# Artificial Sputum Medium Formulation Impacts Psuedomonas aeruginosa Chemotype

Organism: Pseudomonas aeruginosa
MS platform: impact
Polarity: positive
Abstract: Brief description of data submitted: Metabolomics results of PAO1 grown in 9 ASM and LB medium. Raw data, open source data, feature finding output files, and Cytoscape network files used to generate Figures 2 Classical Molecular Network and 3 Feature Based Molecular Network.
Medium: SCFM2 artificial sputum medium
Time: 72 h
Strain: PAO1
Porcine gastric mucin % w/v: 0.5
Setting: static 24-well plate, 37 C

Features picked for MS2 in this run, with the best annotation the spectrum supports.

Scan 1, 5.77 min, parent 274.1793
130.066 1 C9H8N+ (loss of C8H16O2)
144.044 7
146.060 2 C9H8NO+ (loss of C8H16O)
147.069 2
158.059 2 C10H8NO+ (loss of C7H16O)
159.068 65 C10H9NO+•
160.070 6
162.055 16 C9H8NO2+ (loss of C8H16)
163.058 3
172.075 12 C11H10NO+ (loss of C6H14O)
175.062 23 C10H9NO2+•
186.090 12
188.070 4 C11H10NO2+ (loss of C6H14)
200.107 2
202.085 3
214.123 3 C14H16NO+ (loss of C3H8O)
256.170 3
274.179 100 C17H24NO2+ (precursor)
Call: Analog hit: 2-Nonylquinolin-4(1h)-One | CCCCCCCCCc1cc(=O)c2ccccc2[nH]1 | [M+H]+ | delta +1.9793 | +O -CH2. 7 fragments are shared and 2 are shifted. Formula C17H23NO2, [M+H]+. The link is tentative.

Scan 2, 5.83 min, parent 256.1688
98.977 3
146.061 8 C9H8NO+ (loss of C8H14)
159.067 100 C10H9NO+•
160.073 4
168.080 7 C12H10N+ (loss of C5H12O)
172.075 38 C11H10NO+ (loss of C6H12)
173.081 5
174.053 4
175.063 13
184.075 58 C12H10NO+ (loss of C5H12)
185.083 44 C12H11NO+•
186.055 26
186.090 11 C12H12NO+ (loss of C5H10)
198.091 9 C13H12NO+ (loss of C4H10)
199.101 3
209.070 6
210.077 3
256.169 62 C17H22NO+ (precursor)
Call: Formula only (level 4): ion C17H22NO+; adduct uncertain.

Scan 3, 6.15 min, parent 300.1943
144.043 9
158.060 27 C10H8NO+ (loss of C9H18O)
159.068 46 C10H9NO+•
160.075 22 C10H10NO+ (loss of C9H16O)
162.056 9 C9H8NO2+ (loss of C10H18)
172.074 13
174.056 11 C10H8NO2+ (loss of C9H18)
175.062 18 C10H9NO2+•
176.069 15
184.072 14
185.080 16
186.093 14
198.093 19
202.083 11
212.110 11
216.101 28 C13H14NO2+ (loss of C6H12)
282.185 10 C19H24NO+ (loss of H2O)
300.195 100 C19H26NO2+ (precursor)
Call: Ion C19H26NO2+, likely [M+H]+ of C19H25NO2; structure open. Class: Quinolines and derivatives.
Candidates for C19H25NO2 [M+H]+, with the chance of each: 1-hydroxy-3-methyl-2-[(E)-non-2-enyl]quinolin-4-one, CCCCCCC=CCc1c(C)c(=O)c2ccccc2n1O 0.21; CCCCCCCCC=Cc1cc(=O)c2ccccc2n1O (in silico) 0.06; not listed 0.73

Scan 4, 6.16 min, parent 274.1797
131.079 3
146.060 6 C9H8NO+ (loss of C8H16O)
147.069 6
159.069 5
174.056 12 C10H8NO2+ (loss of C7H16)
175.062 87 C10H9NO2+•
175.090 2
178.050 6
186.052 4
188.072 10 C11H10NO2+ (loss of C6H14)
189.078 6
197.132 2
202.086 6 C12H12NO2+ (loss of C5H12)
204.062 3
211.024 2
233.079 2
258.149 3
274.180 100 C17H24NO2+ (precursor)
Call: Ion C17H24NO2+, likely [M+H]+ of C17H23NO2; structure open. Class: Quinolines and derivatives.
Candidates for C17H23NO2 [M+H]+, with the chance of each: 3-hydroxy-2-octyl-1H-quinolin-4-one, CCCCCCCCc1nc2ccccc2c(O)c1O (in silico) 0.10; CCCCCCCc1[nH]c2ccccc2c(=O)c1OC (in silico) 0.03; not listed 0.87

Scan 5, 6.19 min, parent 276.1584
118.067 3
146.060 5 C9H8NO+ (loss of C7H14O2)
147.066 6
159.073 5
174.055 23 C10H8NO2+ (loss of C6H14O)
175.062 100 C10H9NO2+•
176.066 11
178.050 3
188.069 20
200.070 3
202.086 16 C12H12NO2+ (loss of C4H10O)
203.087 3
214.088 2
216.101 3
230.117 4
258.149 16 C16H20NO2+ (loss of H2O)
274.181 5
276.161 24 C16H22NO3+ (precursor)
Call: Ion C16H22NO3+, likely [M+H]+ of C16H21NO3; structure open. Class: Quinolines and derivatives.
Candidates for C16H21NO3 [M+H]+, with the chance of each: CCCCCCCc1c(O)c(O)c2ccccc2[n+]1[O-] (in silico) 0.10; 3-hydroxy-2-(7-hydroxyheptyl)-1H-quinolin-4-one, OCCCCCCCc1nc2ccccc2c(O)c1O (in silico) 0.03; not listed 0.87

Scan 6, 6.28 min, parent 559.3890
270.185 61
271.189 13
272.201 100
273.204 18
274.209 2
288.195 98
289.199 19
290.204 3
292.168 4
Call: Unknown.

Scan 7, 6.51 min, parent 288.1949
144.044 1
146.061 1
147.067 2
159.068 6 C10H9NO+•
160.069 1
162.055 1 C9H8NO2+ (loss of C9H18)
172.076 1 C11H10NO+ (loss of C7H16O)
174.055 1
175.017 1
175.062 22 C10H9NO2+•
176.066 3
186.093 1
188.070 6 C11H10NO2+ (loss of C7H16)
189.075 2
200.108 1
202.085 1
210.079 1
288.195 100 C18H26NO2+ (precursor)
Call: Tentative composition C18H26NO2+. Class: Quinolines and derivatives.

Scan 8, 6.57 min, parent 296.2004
158.060 4 C10H8NO+ (loss of C10H18)
159.068 81 C10H9NO+•
160.074 11
168.081 13 C12H10N+ (loss of C8H16O)
172.075 32 C11H10NO+ (loss of C9H16)
173.083 4
183.067 8
184.075 93 C12H10NO+ (loss of C8H16)
185.083 100 C12H11NO+•
186.088 8
196.077 3
197.084 4
198.091 5 C13H12NO+ (loss of C7H14)
210.091 10 C14H12NO+ (loss of C6H14)
211.097 6
212.106 5
224.107 5 C15H14NO+ (loss of C5H12)
296.201 85 C20H26NO+ (precursor)
Call: Level 4: C20H26NO+.

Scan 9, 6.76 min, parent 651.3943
85.029 11 C4H5O2+
111.045 16 C6H7O2+
129.055 31 C6H9O3+
135.117 24 C10H15+
147.065 31 C6H11O4+
153.055 16 C8H9O3+
153.127 99 C10H17O+
154.131 10
171.065 16 C8H11O4+
171.137 100 C10H19O2+
172.140 11
189.148 20 C10H21O3+
201.076 15 C9H13O5+
213.076 9 C10H13O5+
239.091 43 C12H15O5+
257.101 17 C12H17O6+
275.113 25 C12H19O7+
293.123 51 C12H21O8+
Call: Ion C32H59O13+, likely [M+H]+ of C32H58O13; structure open. Class: Fatty Acyls.
Candidates for C32H58O13 [M+H]+, with the chance of each: Rha-Rha-C10-C10, CCCCCCCC(CC(=O)O)OC(=O)CC(CCCCCCC)OC1OC(C)C(O)C(O)C1OC1OC(C)C(O)C(O)C1O 0.49; CCCCCCCC(CC(=O)O)OC(=O)CC(CCCCCCC)OC1OC(C)C(O)C(OC2OC(C)C(O)C(O)C2O)C1O 0.08; not listed 0.43

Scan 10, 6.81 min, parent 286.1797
146.059 11
147.068 4
159.068 9 C10H9NO+•
172.076 3 C11H10NO+ (loss of C7H14O)
174.055 9 C10H8NO2+ (loss of C8H16)
175.063 40 C10H9NO2+•
176.067 5
184.076 2 C12H10NO+ (loss of C6H14O)
185.082 2
186.054 42 C11H8NO2+ (loss of C7H16)
187.057 2
188.070 13 C11H10NO2+ (loss of C7H14)
189.078 4 C11H11NO2+•
200.070 5 C12H10NO2+ (loss of C6H14)
201.077 4
202.085 6 C12H12NO2+ (loss of C6H12)
284.202 2
286.179 100 C18H24NO2+ (precursor)
Call: Ion C18H24NO2+, likely [M+H]+ of C18H23NO2; structure open. Class: Quinolines and derivatives.
Candidates for C18H23NO2 [M+H]+, with the chance of each: 1-hydroxy-2-(non-1-en-1-yl)quinolin-4-one, CCCCCCCC=Cc1cc(=O)c2ccccc2n1O 0.30; CCCCCCCC=Cc1[nH]c2ccccc2c(=O)c1O (in silico) 0.12; not listed 0.58

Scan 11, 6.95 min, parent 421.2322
101.059 3
120.965 2
141.086 2
141.099 2
142.096 4
146.981 43 C2H5NaO4P+
203.044 8 C6H13NaO4P+
210.081 3
221.055 20 C6H15NaO5P+
232.062 2
251.040 2
277.117 2
289.009 2
300.086 2
321.142 56 C12H27NaO6P+ (loss of C6H12O)
322.143 3
365.132 2
421.233 100 C18H39NaO7P+ (precursor)
Call: Ion C18H39NaO7P+, likely [M+Na]+ of C18H39O7P; structure open. Class: Organic phosphoric acids and derivatives.
Candidates for C18H39O7P [M+Na]+, with the chance of each: Tri(butoxyethyl)phosphate, CCCCOCCOP(=O)(OCCOCCCC)OCCOCCCC 0.17; not listed 0.83

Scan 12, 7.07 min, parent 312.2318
130.064 3
146.059 6 C9H8NO+ (loss of C12H22)
152.087 2
159.068 40 C10H9NO+•
160.074 9
172.075 24 C11H10NO+ (loss of C10H20)
173.084 5 C11H11NO+•
175.064 6
184.075 4 C12H10NO+ (loss of C9H20)
186.092 6 C12H12NO+ (loss of C9H18)
187.097 2
188.069 2
198.091 3 C13H12NO+ (loss of C8H18)
200.110 3
210.079 2
214.123 2 C14H16NO+ (loss of C7H14)
268.095 5
312.231 100 C21H30NO+ (precursor)
Call: Ion C21H30NO+, likely [M+H]+ of C21H29NO; structure open. Class: Quinolines and derivatives.
Candidates for C21H29NO [M+H]+, with the chance of each: 2-(3'-(2'-hexylcyclopropyl)propyl)-4-hydroxyquinoline, CCCCCCC1CC1CCCc1cc(=O)c2ccccc2[nH]1 0.08; CCCCCCCCCC=CCc1cc(=O)c2ccccc2[nH]1 (in silico) 0.07; not listed 0.85

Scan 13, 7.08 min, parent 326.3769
121.013 5
122.012 1
137.009 2
153.002 1
184.205 3 C12H26N+ (loss of C10H22)
186.221 24 C12H28N+ (loss of C10H20)
187.224 3
203.091 1
326.377 100 C22H48N+ (precursor)
Call: [M]+ of C22H48N: Didecyl-dimethylammonium, CCCCCCCCCC[N+](C)(C)CCCCCCCCCC, or an isomer much like it. Class: Organonitrogen compounds.
Candidates for C22H48N [M]+, with the chance of each: Didecyl-dimethylammonium, CCCCCCCCCC[N+](C)(C)CCCCCCCCCC 0.97; not listed 0.03

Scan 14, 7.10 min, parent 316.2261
120.046 2
144.043 4
158.061 2 C10H8NO+ (loss of C10H22O)
159.067 36 C10H9NO+•
159.093 1
160.071 4
162.055 10 C9H8NO2+ (loss of C11H22)
172.075 10 C11H10NO+ (loss of C9H20O)
173.083 2
175.063 1
176.069 2
186.090 8
187.098 1
188.071 1
200.104 1
214.125 1
298.217 1
316.226 100 C20H30NO2+ (precursor)
Call: Ion C20H30NO2+, likely [M+H]+ of C20H29NO2; structure open. Class: Quinolines and derivatives.
Candidates for C20H29NO2 [M+H]+, with the chance of each: CCCCCCCCCCCc1cc(O)c2ccccc2[n+]1[O-] (in silico) 0.13; not listed 0.87

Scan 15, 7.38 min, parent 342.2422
69.071 3
159.068 37 C10H9NO+•
160.074 3
162.054 6 C9H8NO2+ (loss of C13H24)
172.075 13 C11H10NO+ (loss of C11H22O)
173.082 3
175.063 6 C10H9NO2+•
184.075 4 C12H10NO+ (loss of C10H22O)
186.092 6 C12H12NO+ (loss of C10H20O)
188.070 3 C11H10NO2+ (loss of C11H22)
198.092 3 C13H12NO+ (loss of C9H20O)
200.105 3
210.089 2
231.120 2
244.135 6 C15H18NO2+ (loss of C7H14)
245.136 3
324.233 10 C22H30NO+ (loss of H2O)
342.242 100 C22H32NO2+ (precursor)
Call: Ion C22H32NO2+, likely [M+H]+ of C22H31NO2; structure open. Class: Quinolines and derivatives.

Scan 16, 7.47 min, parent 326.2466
128.052 1
159.068 9 C10H9NO+•
160.071 3
172.075 18 C11H10NO+ (loss of C11H22)
173.081 5
182.094 1
183.069 1
184.076 1 C12H10NO+ (loss of C10H22)
185.084 1
186.090 2
186.221 4
190.033 1
198.090 3 C13H12NO+ (loss of C9H20)
199.097 2
200.106 1 C13H14NO+ (loss of C9H18)
214.121 1 C14H16NO+ (loss of C8H16)
324.232 4
326.247 100 C22H32NO+ (precursor)
Call: Ion C22H32NO+, likely [M+H]+ of C22H31NO; structure open. Class: Quinolines and derivatives.
Candidates for C22H31NO [M+H]+, with the chance of each: 2-[(E)-tridec-4-enyl]-1H-quinolin-4-one, CCCCCCCCC=CCCCc1cc(=O)c2ccccc2[nH]1 0.30; not listed 0.70

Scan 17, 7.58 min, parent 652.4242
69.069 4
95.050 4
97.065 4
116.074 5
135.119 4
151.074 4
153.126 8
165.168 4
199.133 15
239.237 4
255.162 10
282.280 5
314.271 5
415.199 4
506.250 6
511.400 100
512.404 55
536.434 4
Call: Not annotated.

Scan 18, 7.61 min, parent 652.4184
109.102 5 C8H13+
111.082 4
135.117 16 C10H15+
153.128 6 C10H17O+
171.139 4
184.072 3
199.132 17 C11H19O3+
200.137 3
217.141 6
239.239 6
240.241 5
255.159 21 C14H23O4+
273.171 4
282.275 3
313.267 3
511.401 100 C30H55O6+ (loss of C2H8NO4P)
512.404 39
513.401 10
Call: Ion formula C32H63NO10P+; adduct and structure open. Class: Glycerophospholipids.

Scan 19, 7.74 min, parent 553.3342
119.086 2 C9H11+
169.048 4 C6H10NaO4+
187.059 2 C6H12NaO5+
211.130 24 C10H20NaO3+
212.134 2
237.145 2 C12H22NaO3+
260.167 2
296.199 3
357.189 19
357.239 2 C21H34NaO3+ (loss of C7H16O6)
358.193 8
407.277 31 C22H40NaO5+ (loss of C6H10O4)
408.283 6
409.283 4
535.325 2 C28H48NaO8+ (loss of H2O)
551.371 2
551.633 4
553.335 100 C28H50NaO9+ (precursor)
Call: Ion C28H50NaO9+, likely [M+Na]+ of C28H50O9; structure open. Class: Fatty Acyls.
Candidates for C28H50O9 [M+Na]+, with the chance of each: CCCCCCC=CCC(CC(=O)OC(CCCCCCC)CC(=O)O)OC1OC(C)C(O)C(O)C1O 0.12; CCCCCCCC=CC(CC(=O)O)OC(=O)CC(CCCCCCC)OC1OC(C)C(O)C(O)C1O (in silico) 0.11; not listed 0.77

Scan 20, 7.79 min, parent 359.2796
69.071 20
93.074 5
95.085 8 C7H11+
96.089 7
97.065 10 C6H9O+
104.077 7
107.088 11
109.107 8
111.116 13 C8H15+
112.120 5
129.094 10
135.117 69 C10H15+
136.122 17
153.128 100 C10H17O+
154.133 9
159.070 5
171.137 17 C10H19O2+ (loss of C10H20O3)
172.142 9
Call: Ion C20H39O5+, likely [M+H]+ of C20H38O5; structure open.
